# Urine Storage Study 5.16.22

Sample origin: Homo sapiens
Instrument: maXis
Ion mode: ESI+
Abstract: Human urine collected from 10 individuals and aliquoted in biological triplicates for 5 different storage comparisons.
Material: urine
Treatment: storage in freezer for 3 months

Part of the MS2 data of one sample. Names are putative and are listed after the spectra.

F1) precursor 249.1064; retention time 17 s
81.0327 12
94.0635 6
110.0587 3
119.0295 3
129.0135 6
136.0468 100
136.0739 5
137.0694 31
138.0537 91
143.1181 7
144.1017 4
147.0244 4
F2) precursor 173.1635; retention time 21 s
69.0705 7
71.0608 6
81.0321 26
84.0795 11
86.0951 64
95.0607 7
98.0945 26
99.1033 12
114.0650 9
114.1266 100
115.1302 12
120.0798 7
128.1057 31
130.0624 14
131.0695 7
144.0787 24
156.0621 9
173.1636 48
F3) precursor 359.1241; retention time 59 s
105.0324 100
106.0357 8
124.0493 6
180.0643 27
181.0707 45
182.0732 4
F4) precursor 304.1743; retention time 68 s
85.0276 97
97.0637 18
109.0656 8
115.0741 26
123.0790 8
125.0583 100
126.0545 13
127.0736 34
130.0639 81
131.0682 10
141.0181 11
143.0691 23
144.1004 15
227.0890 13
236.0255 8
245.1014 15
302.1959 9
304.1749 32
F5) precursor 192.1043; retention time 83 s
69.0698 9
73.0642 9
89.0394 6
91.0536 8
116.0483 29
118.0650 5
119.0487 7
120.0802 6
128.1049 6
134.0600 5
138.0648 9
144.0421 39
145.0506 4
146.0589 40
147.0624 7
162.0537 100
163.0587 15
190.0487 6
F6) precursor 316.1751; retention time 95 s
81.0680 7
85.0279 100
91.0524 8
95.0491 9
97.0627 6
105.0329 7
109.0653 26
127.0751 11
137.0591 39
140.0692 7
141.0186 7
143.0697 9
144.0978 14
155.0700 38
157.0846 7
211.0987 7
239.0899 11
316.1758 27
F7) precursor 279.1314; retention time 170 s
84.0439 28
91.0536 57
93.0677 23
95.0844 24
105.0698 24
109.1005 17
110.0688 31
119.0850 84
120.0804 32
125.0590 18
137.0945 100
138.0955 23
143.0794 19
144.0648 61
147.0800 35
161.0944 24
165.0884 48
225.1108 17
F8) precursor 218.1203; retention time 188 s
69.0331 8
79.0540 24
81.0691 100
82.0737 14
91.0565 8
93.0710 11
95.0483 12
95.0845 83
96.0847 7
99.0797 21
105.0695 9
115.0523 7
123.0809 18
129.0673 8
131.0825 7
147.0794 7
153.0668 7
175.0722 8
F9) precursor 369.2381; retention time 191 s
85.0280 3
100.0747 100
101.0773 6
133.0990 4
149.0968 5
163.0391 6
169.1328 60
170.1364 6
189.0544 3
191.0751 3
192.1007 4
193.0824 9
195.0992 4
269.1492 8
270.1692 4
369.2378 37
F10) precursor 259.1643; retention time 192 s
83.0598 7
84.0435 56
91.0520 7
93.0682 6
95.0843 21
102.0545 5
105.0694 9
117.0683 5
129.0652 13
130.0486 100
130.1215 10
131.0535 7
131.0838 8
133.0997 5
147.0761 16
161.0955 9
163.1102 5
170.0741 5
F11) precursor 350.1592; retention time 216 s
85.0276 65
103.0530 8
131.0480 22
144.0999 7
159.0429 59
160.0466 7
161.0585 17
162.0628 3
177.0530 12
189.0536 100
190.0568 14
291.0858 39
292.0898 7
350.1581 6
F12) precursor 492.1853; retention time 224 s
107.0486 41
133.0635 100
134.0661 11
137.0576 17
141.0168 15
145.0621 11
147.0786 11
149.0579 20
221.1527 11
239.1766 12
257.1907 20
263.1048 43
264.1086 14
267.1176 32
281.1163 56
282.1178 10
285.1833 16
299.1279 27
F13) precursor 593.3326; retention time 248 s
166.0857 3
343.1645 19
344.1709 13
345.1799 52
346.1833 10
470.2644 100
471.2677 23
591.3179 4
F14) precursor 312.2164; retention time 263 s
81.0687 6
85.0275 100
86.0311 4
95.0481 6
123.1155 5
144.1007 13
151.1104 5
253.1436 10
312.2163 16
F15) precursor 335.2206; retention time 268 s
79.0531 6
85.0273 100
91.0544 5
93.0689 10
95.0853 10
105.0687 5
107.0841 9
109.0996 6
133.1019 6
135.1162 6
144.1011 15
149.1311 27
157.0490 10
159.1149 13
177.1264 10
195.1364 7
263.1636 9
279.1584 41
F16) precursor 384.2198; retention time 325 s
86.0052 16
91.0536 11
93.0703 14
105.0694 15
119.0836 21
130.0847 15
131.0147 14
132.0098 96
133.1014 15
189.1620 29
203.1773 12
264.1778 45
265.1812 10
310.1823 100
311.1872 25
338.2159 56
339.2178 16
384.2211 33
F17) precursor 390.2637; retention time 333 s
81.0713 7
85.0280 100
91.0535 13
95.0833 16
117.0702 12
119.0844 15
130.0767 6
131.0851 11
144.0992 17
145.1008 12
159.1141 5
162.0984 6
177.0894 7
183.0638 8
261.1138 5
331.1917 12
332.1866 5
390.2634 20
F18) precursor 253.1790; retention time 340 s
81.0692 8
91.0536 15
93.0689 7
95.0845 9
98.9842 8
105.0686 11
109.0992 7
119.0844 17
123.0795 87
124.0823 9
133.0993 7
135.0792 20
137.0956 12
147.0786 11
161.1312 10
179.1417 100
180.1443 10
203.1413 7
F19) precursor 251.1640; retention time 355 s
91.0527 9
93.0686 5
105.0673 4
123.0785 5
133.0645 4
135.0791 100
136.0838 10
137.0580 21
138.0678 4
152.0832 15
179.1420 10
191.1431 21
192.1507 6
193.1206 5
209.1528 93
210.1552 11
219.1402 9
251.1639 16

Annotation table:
F1 (249.1064): Ion formula C8H14N6NaO2+; adduct and structure open. This ion alone may not settle the call.
Peaks: m/z 136.0468 C4H7N3NaO+
F2 (173.1635): Ion formula C9H21N2O+; adduct and structure open.
Peaks: m/z 81.0321 C5H5O+ loss of C4H16N2; m/z 84.0795 C5H10N+ loss of C4H11NO; m/z 86.0951 C5H12N+ loss of C4H9NO; m/z 114.1266 C7H16N+ loss of C2H5NO; m/z 128.1057 C7H14NO+ loss of C2H7N; m/z 173.1636 precursor
F3 (359.1241): Ion formula C18H19N2O6+; adduct and structure open. Likely class: Benzene and substituted derivatives.
Structure candidates for C9H9NO3 [2M+H]+, most likely first: 30% Hippuric acid, O=C(O)CNC(=O)c1ccccc1; 70% other
Peaks: m/z 105.0324 C7H5O+; m/z 180.0643 C9H10NO3+
F4 (304.1743): CAR 7:1;O2, C14H25NO6, [M+H]+; acylcarnitine by its class-specific fragments.
Peaks: m/z 85.0276 C4H5O2+; m/z 97.0637 C6H9O+; m/z 115.0741 C6H11O2+; m/z 123.0790 C8H11O+; m/z 125.0583 C7H9O2+; m/z 126.0545 C6H8NO2+; m/z 127.0736 C7H11O2+; m/z 130.0639 C9H8N+; m/z 143.0691 C7H11O3+; m/z 144.1004 C7H14NO2+; m/z 227.0890 C11H15O5+ loss of C3H11NO; m/z 304.1749 precursor
F5 (192.1043): Ion formula C11H14NO2+; adduct and structure open.
Peaks: m/z 69.0698 C5H9+; m/z 73.0642 C4H9O+; m/z 91.0536 C7H7+; m/z 116.0483 C8H6N+ loss of C3H8O2; m/z 118.0650 C8H8N+ loss of C3H6O2; m/z 119.0487 C8H7O+ loss of C3H7NO; m/z 120.0802 C8H10N+ loss of C3H4O2; m/z 146.0589 C9H8NO+ loss of C2H6O; m/z 162.0537 C9H8NO2+ loss of C2H6
F6 (316.1751): Ion formula C15H26NO6+; adduct and structure open. Likely class: Fatty Acyls.
Peaks: m/z 85.0279 C4H5O2+; m/z 95.0491 C6H7O+; m/z 105.0329 C7H5O+; m/z 127.0751 C7H11O2+; m/z 137.0591 C8H9O2+; m/z 140.0692 C7H10NO2+; m/z 143.0697 C7H11O3+; m/z 157.0846 C8H13O3+; m/z 239.0899 C12H15O5+ loss of C3H11NO; m/z 316.1758 precursor
F7 (279.1314): Ion formula C12H20N2NaO4+; adduct and structure open. Likely class: Carboxylic acids and derivatives. This ion alone may not settle the call.
Peaks: m/z 84.0439 C4H6NO+; m/z 91.0536 C7H7+; m/z 95.0844 C7H11+; m/z 105.0698 C8H9+; m/z 109.1005 C8H13+; m/z 119.0850 C9H11+; m/z 120.0804 C8H10N+; m/z 125.0590 C7H9O2+; m/z 137.0945 C9H13O+; m/z 143.0794 C6H11N2O2+; m/z 144.0648 C6H10NO3+; m/z 147.0800 C10H11O+; m/z 161.0944 C11H13O+; m/z 225.1108 C12H17O4+ loss of H3N2Na
F8 (218.1203): Ion formula C10H20NO2S+; adduct and structure open.
Peaks: m/z 69.0331 C4H5O+; m/z 79.0540 C6H7+; m/z 81.0691 C6H9+; m/z 91.0565 C4H11S+; m/z 95.0483 C6H7O+; m/z 95.0845 C7H11+; m/z 99.0797 C6H11O+; m/z 105.0695 C8H9+; m/z 115.0523 C9H7+
F9 (369.2381): Ion formula C19H33N2O5+; adduct and structure open.
Peaks: m/z 100.0747 C5H10NO+; m/z 169.1328 C9H17N2O+; m/z 192.1007 C11H14NO2+; m/z 369.2378 precursor
F10 (259.1643): Ion C12H23N2O4+, likely [M+H]+ of C12H22N2O4; structure open. Likely class: Carboxylic acids and derivatives.
Structure candidates for C12H22N2O4 [M+H]+, most likely first: 19% Gln-C7:0, CCCCCCC(=O)NC(CCC(N)=O)C(=O)O; 10% 4-methylhexanoylglutamine, CCC(C)CCC(=O)NC(CCC(N)=O)C(=O)O; 6% CC(C)CCCC(=O)NC(CCC(N)=O)C(=O)O (in silico); 65% other
Peaks: m/z 83.0598 C4H7N2+; m/z 84.0435 C4H6NO+; m/z 93.0682 C7H9+; m/z 95.0843 C7H11+; m/z 102.0545 C4H8NO2+; m/z 105.0694 C8H9+; m/z 117.0683 C9H9+; m/z 129.0652 C5H9N2O2+; m/z 130.0486 C5H8NO3+; m/z 130.1215 C7H16NO+; m/z 131.0838 C10H11+; m/z 133.0997 C10H13+; m/z 147.0761 C5H11N2O3+; m/z 161.0955 C11H13O+ loss of CH10N2O3; m/z 163.1102 C11H15O+ loss of CH8N2O3
F11 (350.1592): Ion formula C18H24NO6+; adduct and structure open.
Peaks: m/z 85.0276 C4H5O2+; m/z 103.0530 C8H7+; m/z 131.0480 C9H7O+; m/z 144.0999 C7H14NO2+; m/z 159.0429 C10H7O2+; m/z 161.0585 C10H9O2+; m/z 177.0530 C10H9O3+; m/z 189.0536 C11H9O3+; m/z 350.1581 precursor
F12 (492.1853): Ion formula C24H30NO10+; adduct and structure open.
Peaks: m/z 107.0486 C7H7O+; m/z 133.0635 C9H9O+; m/z 137.0576 C8H9O2+; m/z 141.0168 C6H5O4+; m/z 147.0786 C10H11O+; m/z 149.0579 C9H9O2+; m/z 221.1527 C14H21O2+; m/z 239.1766 C18H23+; m/z 263.1048 C18H15O2+; m/z 281.1163 C18H17O3+; m/z 285.1833 C19H25O2+; m/z 299.1279 C21H17NO+•
F13 (593.3326): Ion C33H45N4O6+, likely [M+H]+ of C33H44N4O6; structure open. Likely class: Tetrapyrroles and derivatives.
Structure candidates for C33H44N4O6 [M+H]+, most likely first: 49% Urobilinogen, CCC1=C(C)C(Cc2[nH]c(Cc3[nH]c(CC4NC(=O)C(C)=C4CC)c(C)c3CCC(=O)O)c(CCC(=O)O)c2C)NC1=O; 3% CCC1=C(C)C(Cc2[nH]c(Cc3[nH]c(CC4NC(=O)C(CC)=C4C)c(C)c3CCC(=O)O)c(CCC(=O)O)c2C)NC1=O; 3% CCC=C(C)C(Cc1[nH]c(C=C2N=C(CC3NC(=O)C(C)=C3CC)C(C)=C2CCC(=O)O)c(CCC(=O)O)c1C)NC=O; 45% other
Peaks: m/z 344.1709 C19H24N2O4+•; m/z 345.1799 C22H23N3O+•; m/z 470.2644 C31H36NO3+
F14 (312.2164): Ion formula C17H30NO4+; adduct and structure open. Likely class: Fatty Acyls.
Peaks: m/z 81.0687 C6H9+; m/z 85.0275 C4H5O2+; m/z 95.0481 C6H7O+; m/z 123.1155 C9H15+; m/z 144.1007 C7H14NO2+; m/z 151.1104 C10H15O+; m/z 312.2163 precursor
F15 (335.2206): Ion formula C20H31O4+; adduct and structure open.
Peaks: m/z 79.0531 C6H7+; m/z 85.0273 C4H5O2+; m/z 91.0544 C7H7+; m/z 93.0689 C7H9+; m/z 95.0853 C7H11+; m/z 105.0687 C8H9+; m/z 107.0841 C8H11+; m/z 109.0996 C8H13+; m/z 135.1162 C10H15+; m/z 149.1311 C11H17+; m/z 157.0490 C7H9O4+; m/z 159.1149 C12H15+; m/z 177.1264 C12H17O+; m/z 195.1364 C12H19O2+
F16 (384.2198): Ion C20H34NO4S+, likely [M+H]+ of C20H33NO4S; structure open.
Peaks: m/z 86.0052 C3H4NS+; m/z 91.0536 C7H7+; m/z 105.0694 C8H9+; m/z 119.0836 C9H11+; m/z 130.0847 C6H12NO2+; m/z 131.0147 C5H7O2S+; m/z 132.0098 C4H6NO2S+; m/z 189.1620 C14H21+; m/z 203.1773 C15H23+; m/z 310.1823 C17H28NO2S+ loss of C3H6O2; m/z 384.2211 precursor
F17 (390.2637): Ion formula C23H36NO4+; adduct and structure open. Likely class: Fatty Acyls.
Peaks: m/z 85.0280 C4H5O2+; m/z 91.0535 C7H7+; m/z 119.0844 C9H11+; m/z 131.0851 C10H11+; m/z 145.1008 C11H13+; m/z 177.0894 C11H13O2+; m/z 183.0638 C9H11O4+; m/z 390.2634 precursor
F18 (253.1790): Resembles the [M+H]+ spectrum of 1,2-Dihydro-alpha-santonin (CC1=C2C3OC(=O)C(C)C3CCC2(C)CCC1=O, m/z 249.1485); the precursor differs by +H4. So [M+H]+ of C15H24O3. The link is tentative.
Peaks: m/z 81.0692 C6H9+; m/z 91.0536 C7H7+; m/z 93.0689 C7H9+; m/z 95.0845 C7H11+; m/z 105.0686 C8H9+; m/z 119.0844 C9H11+; m/z 123.0795 C8H11O+; m/z 133.0993 C10H13+; m/z 135.0792 C9H11O+; m/z 137.0956 C9H13O+; m/z 161.1312 C12H17+ loss of C3H8O3; m/z 179.1417 C12H19O+ loss of C3H6O2; m/z 203.1413 C14H19O+ loss of CH6O2
F19 (251.1640): Ion formula C15H23O3+; adduct and structure open.
Peaks: m/z 91.0527 C7H7+; m/z 93.0686 C7H9+; m/z 123.0785 C8H11O+; m/z 133.0645 C9H9O+; m/z 135.0791 C9H11O+; m/z 137.0580 C8H9O2+; m/z 179.1420 C12H19O+ loss of C3H4O2; m/z 193.1206 C12H17O2+ loss of C3H6O; m/z 209.1528 C13H21O2+ loss of C2H2O; m/z 251.1639 precursor
